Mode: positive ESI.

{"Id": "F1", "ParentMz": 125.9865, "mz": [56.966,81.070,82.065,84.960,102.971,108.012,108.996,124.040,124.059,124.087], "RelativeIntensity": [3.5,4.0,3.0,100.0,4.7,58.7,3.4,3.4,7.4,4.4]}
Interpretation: Unassigned. tR 56 s.

{"Id": "F2", "ParentMz": 162.1126, "PrecursorCharge": "1+", "mz": [60.081,80.946,84.960,85.029,102.092,103.039,116.973,139.982,160.133,162.112], "RelativeIntensity": [26.3,9.9,12.4,12.2,10.2,33.1,2.3,14.8,2.4,100.0], "assignment": ["C3H10N+","","","C4H5O2+ (C3H11NO lost)","C5H12NO+ (C2H4O2 lost)","C4H7O3+ (C3H9N lost)","","","","precursor"]}
Interpretation: Composition C7H16NO3+; not identified further. (p = 1.00). tR 57 s.

{"Id": "F3", "ParentMz": 130.0501, "PrecursorCharge": "1+", "mz": [78.998,84.045,84.081,86.097,87.056,89.940,90.055,97.008,122.019,130.050], "RelativeIntensity": [7.4,34.0,4.5,8.9,4.6,5.8,100.0,8.8,4.7,6.5], "assignment": ["","C4H6NO+ (CH2O2 lost)","","","","","","","","precursor"]}
Interpretation: Composition C5H8NO3+; not identified further. (p = 0.94). tR 58 s.
Structure candidates for C5H7NO3 [M+H]+, most likely first: Pyroglutamic acid, O=C1CCC(C(=O)O)N1 (0.13); other (0.87)

{"Id": "F4", "ParentMz": 204.1231, "PrecursorCharge": "1+", "mz": [60.081,85.029,112.112,118.065,144.081,145.049,146.060,181.979,188.071,204.123], "RelativeIntensity": [12.6,100.0,5.7,17.4,9.1,10.1,46.3,10.9,56.2,32.3], "assignment": ["C3H10N+","C4H5O2+","C7H14N+ (C2H4O4 lost)","C8H8N+ (CH10O4 lost)","","C6H9O4+ (C3H9N lost)","","","","precursor"]}
Interpretation: Composition C9H18NO4+; not identified further. (p = 0.99). tR 59 s.

{"Id": "F5", "ParentMz": 229.1546, "PrecursorCharge": "1+", "mz": [60.081,69.070,70.066,86.097,95.086,116.071,142.086,150.103,196.108,229.154], "RelativeIntensity": [6.7,3.9,33.4,4.5,3.8,5.0,27.5,6.0,10.3,100.0], "assignment": ["C3H10N+","C5H9+","C4H8N+","C5H12N+","C7H11+","C5H10NO2+","C7H12NO2+ (C4H9NO lost)","","","precursor"]}
Interpretation: Composition C11H21N2O3+; not identified further. (p = 0.99). tR 59 s.
Structure candidates for C11H20N2O3 [M]+, most likely first: Tmap, CC(C(=O)N1CCCC1C(=O)[O-])[N+](C)(C)C (0.30); other (0.70)

{"Id": "F6", "ParentMz": 248.1492, "PrecursorCharge": "1+", "mz": [84.960,85.029,118.086,124.087,132.077,205.959,223.970,224.926,246.145,248.149], "RelativeIntensity": [15.7,100.0,58.7,9.3,9.5,10.2,22.0,15.3,13.0,47.7], "assignment": ["","C4H5O2+","C5H12NO2+","","","","","","","precursor"]}
Interpretation: Lipid: CAR 4:0;O (C11H21NO5, [M+H]+). Only the carbons, unsaturation and extra oxygens of the chain are known. tR 61 s.

{"Id": "F7", "ParentMz": 369.3514, "PrecursorCharge": "1+", "mz": [60.056,81.070,83.086,93.070,95.086,105.070,135.117,147.117,149.132,369.351], "RelativeIntensity": [22.9,41.7,26.4,22.4,47.5,29.1,29.7,46.4,22.6,100.0], "assignment": ["","C6H9+","C6H11+","C7H9+","C7H11+","C8H9+","C10H15+","C11H15+","C11H17+","precursor"]}
Interpretation: The ion is best explained as C27H45+. tR 61 s.

{"Id": "F8", "ParentMz": 255.2318, "PrecursorCharge": "1+", "mz": [55.055,57.071,67.055,69.071,71.086,81.070,83.086,84.960,95.086,97.102], "RelativeIntensity": [68.2,100.0,61.0,87.7,54.0,93.6,63.2,87.5,88.3,56.2], "assignment": ["C4H7+","C4H9+","C5H7+","C5H9+","C5H11+","C6H9+","C6H11+","","C7H11+","C7H13+"]}
Interpretation: Composition C16H31O2+; not identified further. (p = 1.00). tR 82 s.

{"Id": "F9", "ParentMz": 352.1236, "PrecursorCharge": "1+", "mz": [60.045,121.029,150.055,151.039,167.034,179.034,232.081,274.092,316.102,334.112], "RelativeIntensity": [21.4,50.0,9.5,21.5,23.2,25.7,15.4,100.0,16.0,21.0], "assignment": ["C2H6NO+","C7H5O2+","C8H8NO2+","C8H7O3+","C8H7O4+","C9H7O4+","","","",""]}
Interpretation: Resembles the [M+H]+ spectrum of Aceneuramic acid (CC(=O)NC(C(O)CC(=O)C(=O)O)C(O)C(O)C(O)CO, m/z 310.1133); the precursor differs by +C2H2O. 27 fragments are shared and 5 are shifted. Likely C13H21NO10, observed as [M+H]+. Reads as an acetyl group added. The scaffold is a hypothesis. tR 82 s.

{"Id": "F10", "ParentMz": 244.1543, "PrecursorCharge": "1+", "mz": [81.070,84.960,85.029,95.086,98.985,139.982,174.900,185.081,202.895,244.154], "RelativeIntensity": [11.9,11.9,100.0,9.6,17.7,19.5,9.6,10.9,9.9,21.3], "assignment": ["C6H9+","","C4H5O2+","C7H11+","","","","C9H13O4+ (C3H9N lost)","","precursor"]}
Interpretation: Lipid: CAR 5:1 (C12H21NO4, [M+H]+). The chain is known only by its carbons and double bonds. tR 90 s.

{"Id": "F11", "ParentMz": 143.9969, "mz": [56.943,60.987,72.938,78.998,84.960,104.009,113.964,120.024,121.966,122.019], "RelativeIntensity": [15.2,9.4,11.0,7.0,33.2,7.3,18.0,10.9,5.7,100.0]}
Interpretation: Not annotated. tR 116 s.

{"Id": "F12", "ParentMz": 352.1236, "PrecursorCharge": "1+", "mz": [60.045,84.045,121.028,151.039,167.034,179.034,196.060,197.044,274.092,334.113], "RelativeIntensity": [20.1,25.6,58.0,19.8,26.0,23.0,19.1,29.3,100.0,31.5], "assignment": ["C2H6NO+","C4H6NO+","C7H5O2+","C8H7O3+","C8H7O4+","C9H7O4+","","","","C13H20NO9+ (H2O lost)"]}
Interpretation: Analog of Aceneuramic acid (CC(=O)NC(C(O)CC(=O)C(=O)O)C(O)C(O)C(O)CO); mass difference +42.0106, +C2H2O. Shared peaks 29, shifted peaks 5. Ion C13H22NO10+, neutral C13H21NO10. Treat the relationship as a lead only. tR 116 s.

{"Id": "F13", "ParentMz": 584.2059, "PrecursorCharge": "1+", "mz": [118.032,131.045,147.059,149.074,177.033,185.038,231.043,325.099,326.102,454.142], "RelativeIntensity": [29.1,16.9,61.7,25.1,30.4,18.6,37.7,100.0,11.6,30.2], "assignment": ["C4H8NOS+","C4H7N2O3+","C5H11N2OS+","C5H13N2OS+","","C7H9N2O2S+","","","",""]}
Interpretation: C21H38N5O10S2+; most likely C21H37N5O10S2 as [M+H]+. No structure assigned. (p = 0.94). tR 120 s.
Structure candidates for C21H37N5O10S2 [M+H]+, most likely first: CC(C)(CO)C(O)C(=O)NCCC(=O)NCCSSCC(NC(=O)CCC(N)C(=O)O)C(=O)NCC(=O)O (in silico) (0.23); other (0.77)

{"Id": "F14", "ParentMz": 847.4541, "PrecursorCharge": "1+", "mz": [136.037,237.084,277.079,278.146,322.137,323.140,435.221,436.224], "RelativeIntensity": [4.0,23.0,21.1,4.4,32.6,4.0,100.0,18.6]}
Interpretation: No confident match or formula. tR 121 s.

{"Id": "F15", "ParentMz": 377.1461, "PrecursorCharge": "1+", "mz": [57.034,69.034,70.066,84.081,86.097,172.087,216.077,243.087,244.091,377.145], "RelativeIntensity": [8.0,15.1,9.1,5.2,5.5,28.1,14.9,64.7,8.0,100.0], "assignment": ["C3H5O+","C4H5O+","","","","C10H10N3+","C11H10N3O2+","","","precursor"]}
Interpretation: C17H20N4O6, seen as [M+H]+. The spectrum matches Riboflavin, Cc1cc2nc3c(=O)[nH]c(=O)nc-3n(CC(O)C(O)C(O)CO)c2cc1C (MSI level 2). Regioisomers cannot be ruled out by MS2. Belongs to Organoheterocyclic compounds > Pteridines and derivatives. tR 128 s.

{"Id": "F16", "ParentMz": 151.0758, "PrecursorCharge": "1+", "mz": [70.942,79.055,81.070,93.070,105.070,109.065,111.969,122.019,123.081,151.075], "RelativeIntensity": [45.1,66.2,45.0,100.0,78.7,77.0,75.5,54.9,51.6,64.6], "assignment": ["","C6H7+ (C3H4O2 lost)","C6H9+ (C3H2O2 lost)","C7H9+ (C2H2O2 lost)","C8H9+ (CH2O2 lost)","C7H9O+ (C2H2O lost)","","","C8H11O+ (CO lost)","precursor"]}
Interpretation: Composition C9H11O2+; not identified further. (p = 0.92). tR 137 s.

{"Id": "F17", "ParentMz": 220.0973, "PrecursorCharge": "1+", "mz": [79.055,91.055,103.055,105.070,107.049,129.070,146.096,156.081,174.091,220.097], "RelativeIntensity": [17.2,20.0,19.1,93.9,19.3,19.8,18.0,19.3,89.1,100.0], "assignment": ["C6H7+","C7H7+","C8H7+","C8H9+","C7H7O+","C10H9+ (C2H5NO3 lost)","C10H12N+ (C2H2O3 lost)","C11H10N+ (CH2O2 + H2O lost)","C11H12NO+ (CH2O2 lost)","precursor"]}
Interpretation: Composition C12H14NO3+; not identified further. Class: Carboxylic acids and derivatives. (p = 0.99). tR 137 s.

{"Id": "F18", "ParentMz": 182.1909, "PrecursorCharge": "1+", "mz": [55.055,56.943,72.938,83.086,97.969,100.112,113.964,141.959,159.969,182.190], "RelativeIntensity": [10.9,4.0,6.8,20.2,3.5,17.6,17.3,6.7,1.7,100.0], "assignment": ["C4H7+","","","C6H11+ (C6H13N lost)","","C6H14N+ (C6H10 lost)","","","","precursor"]}
Interpretation: Composition C12H24N+; not identified further. Class: Organonitrogen compounds. (p = 0.99). tR 137 s.

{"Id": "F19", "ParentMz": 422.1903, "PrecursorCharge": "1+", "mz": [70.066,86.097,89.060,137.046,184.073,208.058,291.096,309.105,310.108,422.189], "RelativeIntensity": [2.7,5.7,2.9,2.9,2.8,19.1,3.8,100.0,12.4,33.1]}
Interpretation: Not annotated. tR 138 s.

{"Id": "F20", "ParentMz": 434.1963, "PrecursorCharge": "1+", "mz": [67.055,76.022,84.045,127.112,159.084,162.022,179.049,202.126,287.142,359.163], "RelativeIntensity": [17.1,72.6,26.1,30.1,100.0,29.3,37.6,22.8,88.0,19.0], "assignment": ["C5H7+","C2H6NS+","C4H6NO+","C8H15O+","C8H15OS+","C5H8NO3S+","C5H11N2O3S+","C10H20NOS+","C13H23N2O3S+","C16H27N2O5S+ (C2H5NO2 lost)"]}
Interpretation: C18H32N3O7S+; most likely C18H31N3O7S as [M+H]+. No structure assigned. Class: Carboxylic acids and derivatives. (p = 0.96). tR 140 s.
Structure candidates for C18H31N3O7S [M+H]+, most likely first: CCCCCC(=O)CCSCC(NC(=O)CCC(N)C(=O)O)C(=O)NCC(=O)O (in silico) (0.21); other (0.79)

{"Id": "F21", "ParentMz": 261.0984, "PrecursorCharge": "1+", "mz": [54.035,69.045,79.055,81.070,91.055,92.058,107.049,118.065,148.076,261.097], "RelativeIntensity": [4.1,4.5,7.4,4.3,100.0,7.2,20.8,6.1,8.1,23.9], "assignment": ["C3H4N+","C3H5N2+","C6H7+","","C7H7+","","C7H7O+","C8H8N+","C9H10NO+","precursor"]}
Interpretation: Formula C12H12N4O3, ion [M+H]+. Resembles Benznidazole (O=C(Cn1ccnc1[N+](=O)[O-])NCc1ccccc1) but not peak for peak; possibly an isomer. tR 142 s.

{"Id": "F22", "ParentMz": 353.2325, "PrecursorCharge": "1+", "mz": [55.055,83.050,91.055,93.070,101.060,111.044,119.086,129.055,181.086,317.211], "RelativeIntensity": [73.6,54.3,34.1,32.7,100.0,97.7,26.0,34.6,32.3,40.1], "assignment": ["C4H7+","C5H7O+","C7H7+","C7H9+","C5H9O2+","C6H7O2+","C9H11+","C6H9O3+","C10H13O3+",""]}
Interpretation: Composition C20H33O5+; not identified further. (p = 1.00). tR 146 s.

{"Id": "F23", "ParentMz": 332.2434, "PrecursorCharge": "1+", "mz": [60.082,67.055,69.071,79.055,81.070,85.029,91.055,137.046,138.050,332.243], "RelativeIntensity": [6.3,6.5,5.7,5.7,5.6,69.2,4.7,100.0,4.9,33.1], "assignment": ["C3H10N+","C5H7+","C5H9+","C6H7+","C6H9+","C4H5O2+","C7H7+","C4H9O5+","","precursor"]}
Interpretation: CAR 10:0;O, C17H33NO5, [M+H]+; acylcarnitine by its class-specific fragments. Only the carbons, unsaturation and extra oxygens of the chain are known. tR 147 s.

{"Id": "F24", "ParentMz": 200.1649, "PrecursorCharge": "1+", "mz": [55.935,67.055,69.071,81.070,85.065,95.086,128.951,147.117,158.961,165.127], "RelativeIntensity": [24.8,46.7,30.6,100.0,34.4,88.3,55.2,29.3,23.1,23.1], "assignment": ["","C5H7+","C5H9+","C6H9+","C5H9O+","C7H11+","","C11H15+ (2 H2O + NH3 lost)","","C11H17O+ (H2O + NH3 lost)"]}
Interpretation: Composition C11H22NO2+; not identified further. (p = 0.96). tR 148 s.

{"Id": "F25", "ParentMz": 216.1960, "PrecursorCharge": "1+", "mz": [55.055,67.055,69.071,81.070,83.086,95.086,97.102,107.086,163.148,181.159], "RelativeIntensity": [94.7,53.6,97.9,80.4,95.4,64.1,51.2,56.9,100.0,65.1], "assignment": ["C4H7+","C5H7+","C5H9+","C6H9+","C6H11+","C7H11+","C7H13+","C8H11+","C12H19+ (2 H2O + NH3 lost)","C12H21O+ (H2O + NH3 lost)"]}
Interpretation: Composition C12H26NO2+; not identified further. (p = 1.00). tR 149 s.

{"Id": "F26", "ParentMz": 193.1227, "PrecursorCharge": "1+", "mz": [58.066,79.055,81.070,91.055,93.070,105.070,107.049,133.065,133.101,135.044], "RelativeIntensity": [25.1,25.7,29.9,34.6,28.7,37.7,28.7,26.2,28.8,100.0], "assignment": ["","C6H7+","C6H9+","C7H7+","C7H9+","C8H9+ (C4H8O2 lost)","C7H7O+ (C5H10O lost)","C9H9O+ (C3H8O lost)","C10H13+ (C2H4O2 lost)","C8H7O2+ (C4H10 lost)"]}
Interpretation: Composition C12H17O2+; not identified further. (p = 0.92). tR 150 s.

{"Id": "F27", "ParentMz": 358.2589, "PrecursorCharge": "1+", "mz": [60.045,67.055,79.055,81.070,85.029,91.055,93.070,95.086,105.070,358.258], "RelativeIntensity": [20.0,18.4,18.2,28.8,100.0,19.2,14.4,19.3,16.3,65.7], "assignment": ["C2H6NO+","C5H7+","C6H7+","C6H9+","C4H5O2+","C7H7+","C7H9+","C7H11+","C8H9+","precursor"]}
Interpretation: [M+H]+ of CAR 12:1;O, C19H35NO5 (rule-based lipid annotation). tR 151 s.

{"Id": "F28", "ParentMz": 244.1908, "PrecursorCharge": "1+", "mz": [55.055,69.070,81.070,83.086,95.086,107.086,163.148,180.175,226.180,227.183], "RelativeIntensity": [13.5,11.4,18.2,14.6,13.1,9.3,11.1,17.1,100.0,13.9], "assignment": ["C4H7+","C5H9+","C6H9+","C6H11+","C7H11+","C8H11+","C12H19+ (CH7NO3 lost)","C12H22N+ (CH2O2 + H2O lost)","C13H24NO2+ (H2O lost)",""]}
Interpretation: C13H26NO3+; most likely C13H25NO3 as [M+H]+. No structure assigned. Class: Fatty Acyls. (p = 0.97). tR 152 s.
Structure candidates for C13H25NO3 [M+H]+, most likely first: 13-amino-13-oxotridecanoic acid, NC(=O)CCCCCCCCCCCC(=O)O (in silico) (0.21); other (0.79)

{"Id": "F29", "ParentMz": 228.1958, "PrecursorCharge": "1+", "mz": [55.055,67.055,69.070,81.070,83.086,95.086,97.102,109.101,175.148,193.159], "RelativeIntensity": [36.9,58.4,30.6,56.2,37.9,100.0,23.0,51.7,38.8,24.0], "assignment": ["C4H7+","C5H7+","C5H9+","C6H9+","C6H11+","C7H11+","C7H13+","C8H13+","C13H19+ (2 H2O + NH3 lost)","C13H21O+ (H2O + NH3 lost)"]}
Interpretation: Composition C13H26NO2+; not identified further. (p = 0.99). tR 155 s.

{"Id": "F30", "ParentMz": 123.0553, "PrecursorCharge": "1+", "mz": [67.055,78.034,79.055,80.050,81.070,83.061,95.050,96.045,106.029,123.055], "RelativeIntensity": [1.4,1.8,1.3,18.0,2.4,1.9,2.3,7.6,1.6,100.0], "assignment": ["","C5H4N+ (CH3NO lost)","","C5H6N+ (HNCO lost)","","","","C5H6NO+ (HCN lost)","C6H4NO+ (NH3 lost)","precursor"]}
Interpretation: C6H6N2O, [M+H]+: Nicotinamide or an isomer (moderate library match). NC(=O)c1cccnc1 Could also be Isonicotinamide (NC(=O)c1ccncc1). Belongs to Organoheterocyclic compounds > Pyridines and derivatives. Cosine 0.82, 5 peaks. tR 159 s.

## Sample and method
Sample origin: Mus musculus
Instrument: Q Exactive
Material: heart slices
Extract: methanol-water (1:1)
Method: C8 column, positive mode, Q Exactive
Latitude and longitude as deposited: 35.19 N, 97.44 W
Data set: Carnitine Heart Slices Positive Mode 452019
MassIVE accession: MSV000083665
